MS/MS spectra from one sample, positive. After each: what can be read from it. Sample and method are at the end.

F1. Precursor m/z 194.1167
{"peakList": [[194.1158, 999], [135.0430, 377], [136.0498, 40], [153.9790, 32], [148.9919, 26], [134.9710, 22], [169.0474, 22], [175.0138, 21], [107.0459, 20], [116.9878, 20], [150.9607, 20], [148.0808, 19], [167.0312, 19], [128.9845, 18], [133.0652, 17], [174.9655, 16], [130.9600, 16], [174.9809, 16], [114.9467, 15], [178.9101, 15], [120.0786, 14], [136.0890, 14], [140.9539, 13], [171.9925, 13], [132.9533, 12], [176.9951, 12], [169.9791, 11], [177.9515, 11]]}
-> Composition C11H16NO2+; not identified further. RT = 0.3 min.
Peak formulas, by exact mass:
  194.1158 precursor
  135.0430 C8H7O2+ (loss of C3H9N)
  133.0652 C9H9O+ (loss of C2H7NO)

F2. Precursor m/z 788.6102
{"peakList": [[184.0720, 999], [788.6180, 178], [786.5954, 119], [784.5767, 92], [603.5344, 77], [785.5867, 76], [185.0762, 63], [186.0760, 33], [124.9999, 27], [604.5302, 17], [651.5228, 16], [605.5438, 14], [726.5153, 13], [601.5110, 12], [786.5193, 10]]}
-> C44H87NO8P+; most likely C44H86NO8P as [M+H]+. No structure assigned. Class: Glycerophospholipids. RT = 12.1 min.
Peak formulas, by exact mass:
  788.6180 precursor
  603.5344 C39H71O4+
  184.0720 C5H15NO4P+

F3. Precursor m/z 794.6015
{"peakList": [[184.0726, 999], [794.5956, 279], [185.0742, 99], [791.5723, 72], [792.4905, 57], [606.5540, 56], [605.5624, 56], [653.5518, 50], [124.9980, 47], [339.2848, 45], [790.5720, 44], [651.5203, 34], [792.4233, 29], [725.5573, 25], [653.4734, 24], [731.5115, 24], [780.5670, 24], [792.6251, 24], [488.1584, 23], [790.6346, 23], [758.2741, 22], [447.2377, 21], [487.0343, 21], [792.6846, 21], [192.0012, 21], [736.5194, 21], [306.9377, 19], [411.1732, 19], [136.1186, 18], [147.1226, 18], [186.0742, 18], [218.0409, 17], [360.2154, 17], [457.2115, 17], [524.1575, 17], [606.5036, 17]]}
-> Lipid: PC O-38:5 (C46H84NO7P, [M+H]+). Only the total of carbons and double bonds is known. RT = 11.1 min.
Peak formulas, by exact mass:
  794.5956 precursor
  653.5518 C43H73O4+
  184.0726 C5H15NO4P+

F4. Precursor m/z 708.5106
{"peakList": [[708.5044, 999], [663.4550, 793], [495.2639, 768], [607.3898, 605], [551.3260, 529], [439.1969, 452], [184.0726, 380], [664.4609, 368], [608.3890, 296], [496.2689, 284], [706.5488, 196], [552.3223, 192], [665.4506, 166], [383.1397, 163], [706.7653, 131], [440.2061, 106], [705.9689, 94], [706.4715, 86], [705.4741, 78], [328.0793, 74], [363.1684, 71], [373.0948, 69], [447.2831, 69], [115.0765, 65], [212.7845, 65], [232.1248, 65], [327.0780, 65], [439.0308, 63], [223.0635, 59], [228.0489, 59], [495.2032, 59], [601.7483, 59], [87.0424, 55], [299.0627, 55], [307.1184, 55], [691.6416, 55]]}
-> Not annotated. RT = 12.4 min

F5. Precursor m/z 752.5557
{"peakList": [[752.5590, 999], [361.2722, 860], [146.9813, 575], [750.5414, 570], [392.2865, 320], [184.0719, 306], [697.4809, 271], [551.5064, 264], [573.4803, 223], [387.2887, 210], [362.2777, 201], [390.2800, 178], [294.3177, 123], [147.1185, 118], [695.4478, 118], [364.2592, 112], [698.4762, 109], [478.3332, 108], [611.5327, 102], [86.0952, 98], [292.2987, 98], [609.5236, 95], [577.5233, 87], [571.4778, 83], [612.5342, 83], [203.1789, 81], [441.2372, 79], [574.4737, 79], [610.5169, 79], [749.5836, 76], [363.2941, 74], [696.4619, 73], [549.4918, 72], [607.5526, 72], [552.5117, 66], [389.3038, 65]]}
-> Composition C43H79NO7P+; not identified further. Class: Glycerophospholipids. RT = 11.9 min.
Peak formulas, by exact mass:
  752.5590 precursor
  612.5342 C40H70NO3+
  577.5233 C40H67NO+•
  551.5064 C38H65NO+•
  441.2372 C23H38O6P+
  390.2800 C27H36NO+
  389.3038 C25H41O3+
  387.2887 C25H39O3+
  364.2592 C18H39NO4P+
  361.2722 C23H37O3+
  292.2987 C20H38N+
  203.1789 C15H23+
  184.0719 C5H15NO4P+

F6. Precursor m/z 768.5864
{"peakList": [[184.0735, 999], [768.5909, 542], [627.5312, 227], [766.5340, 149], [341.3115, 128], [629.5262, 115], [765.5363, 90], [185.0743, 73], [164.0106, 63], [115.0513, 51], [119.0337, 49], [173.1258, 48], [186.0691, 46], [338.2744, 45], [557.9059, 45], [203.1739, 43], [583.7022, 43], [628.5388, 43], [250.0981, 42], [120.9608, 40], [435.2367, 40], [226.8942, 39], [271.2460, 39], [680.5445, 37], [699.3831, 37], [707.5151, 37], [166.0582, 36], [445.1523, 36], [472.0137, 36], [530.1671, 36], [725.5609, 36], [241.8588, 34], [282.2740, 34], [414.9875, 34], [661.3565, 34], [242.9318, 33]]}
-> Level 3: PC O-36:4 | C44H82NO7P | [M+H]+. Only the total of carbons and double bonds is known. RT = 10.3 min.
Peak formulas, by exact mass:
  768.5909 precursor
  629.5262 C37H74O5P+
  628.5388 C37H75NO4P+
  627.5312 C41H71O4+
  184.0735 C5H15NO4P+
  164.0106 C4H7NO4P+
  119.0337 C4H7O4+

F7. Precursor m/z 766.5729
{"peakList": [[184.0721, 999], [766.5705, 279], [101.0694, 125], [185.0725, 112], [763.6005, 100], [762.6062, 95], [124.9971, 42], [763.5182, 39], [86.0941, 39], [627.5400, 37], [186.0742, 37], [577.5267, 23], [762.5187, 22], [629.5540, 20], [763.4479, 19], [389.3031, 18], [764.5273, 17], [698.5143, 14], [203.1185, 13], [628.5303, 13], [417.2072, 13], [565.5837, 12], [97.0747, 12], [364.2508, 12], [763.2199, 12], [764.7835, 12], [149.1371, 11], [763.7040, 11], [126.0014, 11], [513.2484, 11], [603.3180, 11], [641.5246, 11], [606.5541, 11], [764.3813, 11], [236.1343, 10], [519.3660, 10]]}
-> [M+H]+ of PC O-36:5, C44H80NO7P (rule-based lipid annotation). RT = 12.7 min.
Peak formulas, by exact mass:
  766.5705 precursor
  184.0721 C5H15NO4P+

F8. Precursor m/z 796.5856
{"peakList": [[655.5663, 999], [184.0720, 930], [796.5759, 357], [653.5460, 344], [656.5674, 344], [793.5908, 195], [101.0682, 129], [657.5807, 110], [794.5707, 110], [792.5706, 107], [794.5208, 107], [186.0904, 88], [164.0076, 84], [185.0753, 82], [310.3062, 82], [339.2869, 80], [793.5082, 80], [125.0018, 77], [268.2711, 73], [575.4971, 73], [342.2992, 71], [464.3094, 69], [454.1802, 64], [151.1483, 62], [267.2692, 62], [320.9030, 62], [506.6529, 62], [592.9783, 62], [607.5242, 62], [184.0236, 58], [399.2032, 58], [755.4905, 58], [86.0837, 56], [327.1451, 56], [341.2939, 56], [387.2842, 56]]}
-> Composition C45H83NO8P+; not identified further. RT = 13.1 min.
Peak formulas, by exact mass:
  657.5807 C43H77O4+
  655.5663 C43H75O4+
  607.5242 C38H71O5+
  464.3094 C23H47NO6P+
  342.2992 C20H40NO3+
  339.2869 C21H39O3+
  267.2692 C18H35O+
  186.0904 C12H12NO+
  184.0720 C5H15NO4P+
  184.0236 C7H6NO5+
  151.1483 C11H19+

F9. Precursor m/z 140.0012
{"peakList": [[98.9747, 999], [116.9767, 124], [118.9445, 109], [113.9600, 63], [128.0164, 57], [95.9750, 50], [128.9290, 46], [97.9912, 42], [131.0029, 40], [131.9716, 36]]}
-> Composition C2H6NO4S+; not identified further. RT = 3.2 min.
Peak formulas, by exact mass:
  98.9747 H3O4S+ (loss of C2H3N)

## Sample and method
MS platform: maXis
Run type: blank
Title: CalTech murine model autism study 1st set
